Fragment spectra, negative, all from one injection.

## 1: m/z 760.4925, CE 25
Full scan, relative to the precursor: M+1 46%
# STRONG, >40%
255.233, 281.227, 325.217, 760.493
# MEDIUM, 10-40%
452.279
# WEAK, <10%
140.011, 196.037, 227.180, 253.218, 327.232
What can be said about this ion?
Composition C43H71NO8P-; not identified further. RT = 475 s.
Peak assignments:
- 140.011 C2H7NO4P-
- 196.037 C5H11NO5P-
- 227.180 C17H23-
- 253.218 C16H29O2-
- 255.233 C16H31O2-
- 281.227 C21H29-
- 325.217 C22H29O2-
- 327.232 C22H31O2-
- 452.279 C21H43NO7P-
- 760.493 precursor

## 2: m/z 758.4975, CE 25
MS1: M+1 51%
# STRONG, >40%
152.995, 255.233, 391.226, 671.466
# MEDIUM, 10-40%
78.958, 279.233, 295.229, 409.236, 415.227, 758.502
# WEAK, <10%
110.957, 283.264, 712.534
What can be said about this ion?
PS 16:0_18:2, C40H74NO10P, [M-H]-; phosphatidylserine by its class-specific fragments. RT = 476 s.
Peak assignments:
- 152.995 C3H6O5P-
- 255.233 C16H31O2-
- 279.233 C18H31O2-
- 283.264 C18H35O2-
- 295.229 C18H31O3-
- 391.226 C19H36O6P-
- 409.236 C19H38O7P-
- 415.227 C28H31O3-
- 671.466 C37H68O8P- loss of C3H5NO2
- 758.502 precursor

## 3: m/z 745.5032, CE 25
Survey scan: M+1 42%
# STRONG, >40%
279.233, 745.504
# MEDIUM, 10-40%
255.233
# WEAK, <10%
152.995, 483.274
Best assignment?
PG 16:0_18:2, C40H75O10P, [M-H]-; phosphatidylglycerol (or its isomer BMP) by its class-specific fragments. RT = 481 s.
Peak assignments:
- 152.995 C3H6O5P-
- 255.233 C16H31O2-
- 279.233 C18H31O2-
- 483.274 C22H44O9P-
- 745.504 precursor

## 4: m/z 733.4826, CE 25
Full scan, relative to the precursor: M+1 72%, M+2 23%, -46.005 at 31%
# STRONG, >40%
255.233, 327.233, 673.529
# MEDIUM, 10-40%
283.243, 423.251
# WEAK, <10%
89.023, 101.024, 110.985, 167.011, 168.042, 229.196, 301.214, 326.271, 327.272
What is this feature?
Composition C42H70O8P-; not identified further. Likely class: Glycerophospholipids. RT = 482 s.
Peak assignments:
- 101.024 C4H5O3-
- 110.985 CH4O4P-
- 167.011 C4H8O5P-
- 229.196 C17H25-
- 255.233 C16H31O2-
- 283.243 C21H31-
- 327.233 C22H31O2-
- 423.251 C20H40O7P-

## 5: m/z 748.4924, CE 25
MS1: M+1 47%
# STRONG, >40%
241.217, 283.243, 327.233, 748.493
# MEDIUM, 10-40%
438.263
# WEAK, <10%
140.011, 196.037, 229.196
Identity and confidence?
phosphatidylethanolamine; PE 15:0_22:6; C42H72NO8P; [M-H]-. RT = 484 s.
Peak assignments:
- 140.011 C2H7NO4P-
- 229.196 C17H25-
- 241.217 C15H29O2-
- 283.243 C21H31-
- 327.233 C22H31O2-
- 748.493 precursor

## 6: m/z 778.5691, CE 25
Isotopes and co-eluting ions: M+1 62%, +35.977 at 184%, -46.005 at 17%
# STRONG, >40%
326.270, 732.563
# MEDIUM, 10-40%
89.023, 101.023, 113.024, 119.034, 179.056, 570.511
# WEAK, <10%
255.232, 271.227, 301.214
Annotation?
Composition C41H80NO12-; not identified further. RT = 484 s.
Peak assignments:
- 101.023 C4H5O3-
- 113.024 C5H5O3-
- 119.034 C4H7O4-
- 179.056 C6H11O6-
- 255.232 C16H31O2-
- 271.227 C16H31O3-
- 326.270 C19H36NO3-
- 570.511 C34H68NO5-
- 732.563 C40H78NO10- loss of CH2O2

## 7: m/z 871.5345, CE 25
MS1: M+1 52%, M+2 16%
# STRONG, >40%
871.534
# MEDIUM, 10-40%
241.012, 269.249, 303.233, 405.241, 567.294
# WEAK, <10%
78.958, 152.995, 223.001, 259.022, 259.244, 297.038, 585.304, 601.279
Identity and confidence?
PI 17:0_20:4, C46H81O13P, [M-H]-; phosphatidylinositol by its class-specific fragments. RT = 486 s.
Peak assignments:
- 152.995 C3H6O5P-
- 223.001 C6H8O7P-
- 241.012 C6H10O8P-
- 259.022 C6H12O9P-
- 259.244 C19H31-
- 269.249 C17H33O2-
- 297.038 C9H14O9P-
- 303.233 C20H31O2-
- 405.241 C20H38O6P-
- 567.294 C26H48O11P-
- 585.304 C26H50O12P-
- 601.279 C29H46O11P-
- 871.534 precursor

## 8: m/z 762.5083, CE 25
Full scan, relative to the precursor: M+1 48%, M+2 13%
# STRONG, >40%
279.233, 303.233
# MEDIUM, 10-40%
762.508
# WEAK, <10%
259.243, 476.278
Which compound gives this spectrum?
[M-H]- of PE 18:2_20:4, C43H74NO8P (rule-based lipid annotation). Chain lengths come from the fragments; sn-positions and double-bond positions are open. RT = 489 s.
Peak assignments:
- 259.243 C19H31-
- 279.233 C18H31O2-
- 303.233 C20H31O2-
- 476.278 C23H43NO7P-
- 762.508 precursor

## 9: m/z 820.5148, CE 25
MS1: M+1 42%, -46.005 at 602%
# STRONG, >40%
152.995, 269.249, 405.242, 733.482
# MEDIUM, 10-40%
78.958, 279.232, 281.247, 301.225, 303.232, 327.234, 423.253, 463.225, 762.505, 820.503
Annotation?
[M-H]- of PS 17:0_22:6, C45H76NO10P (rule-based lipid annotation). RT = 489 s.
Peak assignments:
- 152.995 C3H6O5P-
- 269.249 C17H33O2-
- 405.242 C20H38O6P-
- 423.253 C27H35O4-
- 463.225 C25H36O6P-
- 733.482 C42H70O8P- loss of C3H5NO2
- 820.503 precursor

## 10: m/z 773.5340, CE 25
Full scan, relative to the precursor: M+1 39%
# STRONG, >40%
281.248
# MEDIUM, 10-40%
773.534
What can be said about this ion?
Ion C42H78O10P-, likely [M-H]- of C42H79O10P; structure open. Likely class: Glycerophospholipids. RT = 490 s.
Peak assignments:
- 281.248 C18H33O2-
- 773.534 precursor

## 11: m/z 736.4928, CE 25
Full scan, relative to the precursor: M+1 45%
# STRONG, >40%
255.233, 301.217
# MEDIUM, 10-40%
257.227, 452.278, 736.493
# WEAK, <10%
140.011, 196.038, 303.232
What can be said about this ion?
[M-H]- of PE 16:0_20:5, C41H72NO8P (rule-based lipid annotation). Chain lengths come from the fragments; sn-positions and double-bond positions are open. RT = 490 s.
Peak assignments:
- 140.011 C2H7NO4P-
- 196.038 C5H11NO5P-
- 255.233 C16H31O2-
- 257.227 C19H29-
- 301.217 C20H29O2-
- 303.232 C20H31O2-
- 452.278 C21H43NO7P-
- 736.493 precursor

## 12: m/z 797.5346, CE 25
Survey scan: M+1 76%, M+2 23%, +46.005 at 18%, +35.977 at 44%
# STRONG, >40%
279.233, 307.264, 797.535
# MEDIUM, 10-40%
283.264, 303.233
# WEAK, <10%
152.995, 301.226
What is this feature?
PG 18:2_20:2, C44H79O10P, [M-H]-; phosphatidylglycerol (or its isomer BMP) by its class-specific fragments. RT = 491 s.
Peak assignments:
- 152.995 C3H6O5P-
- 279.233 C18H31O2-
- 283.264 C18H35O2-
- 303.233 C20H31O2-
- 307.264 C20H35O2-
- 797.535 precursor

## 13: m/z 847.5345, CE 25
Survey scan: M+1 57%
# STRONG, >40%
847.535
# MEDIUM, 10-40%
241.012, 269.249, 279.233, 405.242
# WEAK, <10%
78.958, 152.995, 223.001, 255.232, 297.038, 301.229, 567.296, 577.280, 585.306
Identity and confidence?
Level 3: PI 17:0_18:2 | C44H81O13P | [M-H]-. Double-bond positions are not determined. RT = 492 s.
Peak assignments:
- 152.995 C3H6O5P-
- 223.001 C6H8O7P-
- 241.012 C6H10O8P-
- 255.232 C16H31O2-
- 269.249 C17H33O2-
- 279.233 C18H31O2-
- 297.038 C9H14O9P-
- 585.306 C26H50O12P-
- 847.535 precursor

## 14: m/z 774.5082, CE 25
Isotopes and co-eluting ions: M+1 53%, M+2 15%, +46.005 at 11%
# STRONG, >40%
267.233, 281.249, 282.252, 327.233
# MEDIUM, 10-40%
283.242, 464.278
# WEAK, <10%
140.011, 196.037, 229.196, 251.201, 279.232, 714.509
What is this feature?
Fragments are those of a phosphatidylethanolamine. Mass fits PE 17:1_22:6, C44H74NO8P, as [M-H]-. Chain lengths come from the fragments; sn-positions and double-bond positions are open. RT = 492 s.
Peak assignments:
- 140.011 C2H7NO4P-
- 229.196 C17H25-
- 251.201 C16H27O2-
- 267.233 C17H31O2-
- 279.232 C18H31O2-
- 281.249 C18H33O2-
- 283.242 C21H31-
- 327.233 C22H31O2-
- 464.278 C22H43NO7P-

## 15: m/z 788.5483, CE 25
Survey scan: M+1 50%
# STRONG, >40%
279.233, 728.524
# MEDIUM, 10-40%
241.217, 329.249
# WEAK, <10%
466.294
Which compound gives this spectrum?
Ion C42H79NO10P-, likely [M+HCOO]- of C41H78NO8P; structure open. RT = 493 s.
Peak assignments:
- 241.217 C15H29O2-
- 279.233 C18H31O2-
- 329.249 C22H33O2-
- 466.294 C22H45NO7P-
- 728.524 C40H75NO8P- loss of C2H4O2

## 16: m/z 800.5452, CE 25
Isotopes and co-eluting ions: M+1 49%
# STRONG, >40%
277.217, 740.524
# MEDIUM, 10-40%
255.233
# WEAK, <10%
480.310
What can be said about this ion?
Fragments are those of a phosphatidylcholine. Mass fits PC 16:0_18:3, C42H78NO8P, as [M+HCOO]-. RT = 494 s.
Peak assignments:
- 255.233 C16H31O2-
- 277.217 C18H29O2-
- 480.310 C23H47NO7P-
- 740.524 C41H75NO8P- loss of C2H4O2

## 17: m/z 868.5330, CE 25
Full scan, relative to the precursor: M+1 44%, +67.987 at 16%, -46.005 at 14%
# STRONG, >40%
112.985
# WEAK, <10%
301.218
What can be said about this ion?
Composition C44H80NNaO12P-; not identified further. Another ion of the same compound would help confirm this. RT = 495 s.
Peak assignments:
- 112.985 C2H2NaO4-

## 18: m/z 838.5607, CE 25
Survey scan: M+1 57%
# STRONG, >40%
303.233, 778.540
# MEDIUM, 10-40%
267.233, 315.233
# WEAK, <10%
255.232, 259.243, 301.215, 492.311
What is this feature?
Level 3: PC 17:1_20:4 | C45H80NO8P | [M+HCOO]-. Chain lengths come from the fragments; sn-positions and double-bond positions are open. RT = 495 s.
Peak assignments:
- 255.232 C16H31O2-
- 259.243 C19H31-
- 267.233 C17H31O2-
- 303.233 C20H31O2-
- 315.233 C21H31O2-
- 778.540 C44H77NO8P- loss of C2H4O2

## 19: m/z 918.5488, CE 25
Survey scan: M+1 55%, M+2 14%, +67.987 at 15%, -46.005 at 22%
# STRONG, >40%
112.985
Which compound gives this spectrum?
Composition C48H82NNaO12P-; not identified further. Another ion of the same compound would help confirm this. RT = 496 s.
Peak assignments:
- 112.985 C2H2NaO4-

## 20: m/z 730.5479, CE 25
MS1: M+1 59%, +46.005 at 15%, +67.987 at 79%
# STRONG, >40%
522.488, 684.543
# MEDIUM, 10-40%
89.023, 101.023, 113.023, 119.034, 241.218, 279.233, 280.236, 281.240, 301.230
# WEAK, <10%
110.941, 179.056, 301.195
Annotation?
Composition C40H76NO10-; not identified further. RT = 496 s.
Peak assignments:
- 89.023 C3H5O3-
- 119.034 C4H7O4-
- 179.056 C6H11O6-
- 241.218 C15H29O2-
- 279.233 C18H31O2-
- 301.195 C23H25-
- 522.488 C33H64NO3-
- 684.543 C39H74NO8- loss of CH2O2

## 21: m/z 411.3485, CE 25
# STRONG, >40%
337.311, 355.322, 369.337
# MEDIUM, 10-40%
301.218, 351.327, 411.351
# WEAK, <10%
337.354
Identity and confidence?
Composition C25H47O4-; not identified further. RT = 499 s.
Peak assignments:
- 337.311 C22H41O2- loss of C3H6O2
- 351.327 C23H43O2- loss of C2H4O2
- 355.322 C22H43O3- loss of C3H4O
- 369.337 C23H45O3- loss of C2H2O
- 411.351 precursor

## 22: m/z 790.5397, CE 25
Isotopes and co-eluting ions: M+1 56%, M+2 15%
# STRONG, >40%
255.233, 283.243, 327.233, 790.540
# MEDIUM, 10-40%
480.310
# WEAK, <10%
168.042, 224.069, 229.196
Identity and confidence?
Composition C45H77NO8P-; not identified further. RT = 500 s.
Peak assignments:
- 168.042 C4H11NO4P-
- 224.069 C7H15NO5P-
- 229.196 C17H25-
- 255.233 C16H31O2-
- 283.243 C21H31-
- 327.233 C22H31O2-
- 480.310 C23H47NO7P-
- 790.540 precursor

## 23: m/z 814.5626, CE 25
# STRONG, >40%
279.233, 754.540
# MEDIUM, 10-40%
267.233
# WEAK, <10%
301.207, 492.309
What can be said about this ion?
Lipid: PC 17:1_18:2 (C43H80NO8P, [M+HCOO]-). RT = 500 s.
Peak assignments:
- 267.233 C17H31O2-
- 279.233 C18H31O2-
- 492.309 C24H47NO7P-
- 754.540 C42H77NO8P- loss of C2H4O2

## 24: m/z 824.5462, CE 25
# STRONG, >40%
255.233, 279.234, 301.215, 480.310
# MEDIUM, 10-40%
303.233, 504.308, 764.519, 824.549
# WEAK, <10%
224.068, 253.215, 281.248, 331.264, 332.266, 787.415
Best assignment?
Ion C45H79NO10P-, likely [M+HCOO]- of C44H78NO8P; structure open. RT = 503 s.
Peak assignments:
- 255.233 C16H31O2-
- 279.234 C18H31O2-
- 281.248 C18H33O2-
- 303.233 C20H31O2-
- 331.264 C22H35O2-
- 480.310 C23H47NO7P-
- 504.308 C25H47NO7P-
- 824.549 precursor

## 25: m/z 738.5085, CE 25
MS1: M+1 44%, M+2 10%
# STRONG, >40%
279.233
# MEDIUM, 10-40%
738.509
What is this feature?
Lipid: PE 18:2_18:2 (C41H74NO8P, [M-H]-). RT = 504 s.
Peak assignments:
- 279.233 C18H31O2-
- 738.509 precursor

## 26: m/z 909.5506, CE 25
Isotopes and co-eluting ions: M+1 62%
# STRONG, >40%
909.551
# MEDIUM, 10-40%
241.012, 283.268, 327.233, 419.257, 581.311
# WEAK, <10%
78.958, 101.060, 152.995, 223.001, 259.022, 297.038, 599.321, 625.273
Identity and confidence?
PI 40:6, C49H83O13P, [M-H]- (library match). RT = 504 s.
Peak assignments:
- 152.995 C3H6O5P-
- 223.001 C6H8O7P-
- 241.012 C6H10O8P-
- 259.022 C6H12O9P-
- 297.038 C9H14O9P-
- 327.233 C22H31O2-
- 419.257 C21H40O6P-
- 581.311 C27H50O11P-
- 909.551 precursor

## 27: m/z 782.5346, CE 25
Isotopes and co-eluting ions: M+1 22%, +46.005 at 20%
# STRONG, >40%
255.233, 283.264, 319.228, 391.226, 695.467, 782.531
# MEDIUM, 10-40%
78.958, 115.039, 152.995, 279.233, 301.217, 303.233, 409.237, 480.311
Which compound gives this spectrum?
Ion C43H77NO9P-, likely [M-H]- of C43H78NO9P; structure open. RT = 506 s.
Peak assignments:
- 78.958 O3P-
- 115.039 C5H7O3-
- 152.995 C3H6O5P-
- 255.233 C16H31O2-
- 279.233 C18H31O2-
- 283.264 C18H35O2-
- 301.217 C20H29O2-
- 303.233 C20H31O2-
- 319.228 C20H31O3-
- 391.226 C19H36O6P-
- 409.237 C26H33O4-
- 480.311 C23H47NO7P-
- 695.467 C39H68O8P- loss of C4H9NO
- 782.531 precursor

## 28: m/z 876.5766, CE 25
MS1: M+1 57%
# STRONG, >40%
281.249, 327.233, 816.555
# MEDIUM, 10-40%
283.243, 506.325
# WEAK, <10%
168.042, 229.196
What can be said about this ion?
[M+HCOO]- of PC 18:1_22:6, C48H82NO8P (rule-based lipid annotation). RT = 506 s.
Peak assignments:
- 168.042 C4H11NO4P-
- 229.196 C17H25-
- 281.249 C18H33O2-
- 283.243 C21H31-
- 327.233 C22H31O2-
- 506.325 C25H49NO7P-
- 816.555 C47H79NO8P- loss of C2H4O2

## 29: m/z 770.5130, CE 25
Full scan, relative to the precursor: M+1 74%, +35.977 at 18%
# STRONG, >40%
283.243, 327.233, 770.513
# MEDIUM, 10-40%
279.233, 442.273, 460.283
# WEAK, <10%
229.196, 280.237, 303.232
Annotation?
Ion C45H73NO7P-, likely [M-H]- of C45H74NO7P; structure open. RT = 507 s.
Peak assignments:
- 229.196 C17H25-
- 279.233 C18H31O2-
- 283.243 C21H31-
- 303.232 C20H31O2-
- 327.233 C22H31O2-
- 442.273 C23H41NO5P-
- 460.283 C23H43NO6P-
- 770.513 precursor

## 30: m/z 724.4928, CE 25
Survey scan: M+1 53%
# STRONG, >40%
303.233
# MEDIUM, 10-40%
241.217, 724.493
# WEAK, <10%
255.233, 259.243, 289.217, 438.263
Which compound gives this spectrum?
Lipid: PE 15:0_20:4 (C40H72NO8P, [M-H]-). RT = 508 s.
Peak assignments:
- 241.217 C15H29O2-
- 255.233 C16H31O2-
- 259.243 C19H31-
- 289.217 C19H29O2-
- 303.233 C20H31O2-
- 438.263 C20H41NO7P-
- 724.493 precursor

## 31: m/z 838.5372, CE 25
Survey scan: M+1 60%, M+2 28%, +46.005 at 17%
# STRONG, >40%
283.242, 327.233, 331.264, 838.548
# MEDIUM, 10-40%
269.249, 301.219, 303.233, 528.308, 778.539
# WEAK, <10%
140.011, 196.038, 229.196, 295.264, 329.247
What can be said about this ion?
Lipid: PE 22:4_22:6 (C49H78NO8P, [M-H]-). RT = 508 s.
Peak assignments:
- 140.011 C2H7NO4P-
- 196.038 C5H11NO5P-
- 229.196 C17H25-
- 269.249 C17H33O2-
- 283.242 C21H31-
- 295.264 C19H35O2-
- 303.233 C20H31O2-
- 327.233 C22H31O2-
- 329.247 C22H33O2-
- 331.264 C22H35O2-
- 528.308 C27H47NO7P-
- 838.548 precursor

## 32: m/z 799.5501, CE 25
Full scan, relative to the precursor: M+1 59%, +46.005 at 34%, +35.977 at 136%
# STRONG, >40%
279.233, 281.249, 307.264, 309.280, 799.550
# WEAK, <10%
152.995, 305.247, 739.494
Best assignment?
phosphatidylglycerol (or its isomer BMP); PG 38:3; C44H81O10P; [M-H]-. RT = 508 s.
Peak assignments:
- 152.995 C3H6O5P-
- 279.233 C18H31O2-
- 281.249 C18H33O2-
- 305.247 C20H33O2-
- 307.264 C20H35O2-
- 309.280 C20H37O2-
- 739.494 C41H72O9P- loss of C3H8O
- 799.550 precursor

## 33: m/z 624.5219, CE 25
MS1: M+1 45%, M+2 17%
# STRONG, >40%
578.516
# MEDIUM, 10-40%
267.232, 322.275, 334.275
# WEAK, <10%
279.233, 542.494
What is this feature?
Composition C37H70NO6-; not identified further. RT = 509 s.
Peak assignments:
- 267.232 C17H31O2-
- 279.233 C18H31O2-
- 322.275 C20H36NO2-
- 334.275 C21H36NO2-
- 542.494 C36H64NO2- loss of CH6O4
- 578.516 C36H68NO4- loss of CH2O2

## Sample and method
Sample origin: Mus musculus
MS platform: Thermo Q Exactive Plus Orbitrap
Study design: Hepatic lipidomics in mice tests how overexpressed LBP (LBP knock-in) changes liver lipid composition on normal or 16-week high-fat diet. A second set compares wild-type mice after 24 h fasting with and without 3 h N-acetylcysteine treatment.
Genotype: wild type
Treatment: 24 h fasting then N-acetylcysteine
Time: 3 h NAC
Material: liver
Method: negative mode, reversed phase C18
Title: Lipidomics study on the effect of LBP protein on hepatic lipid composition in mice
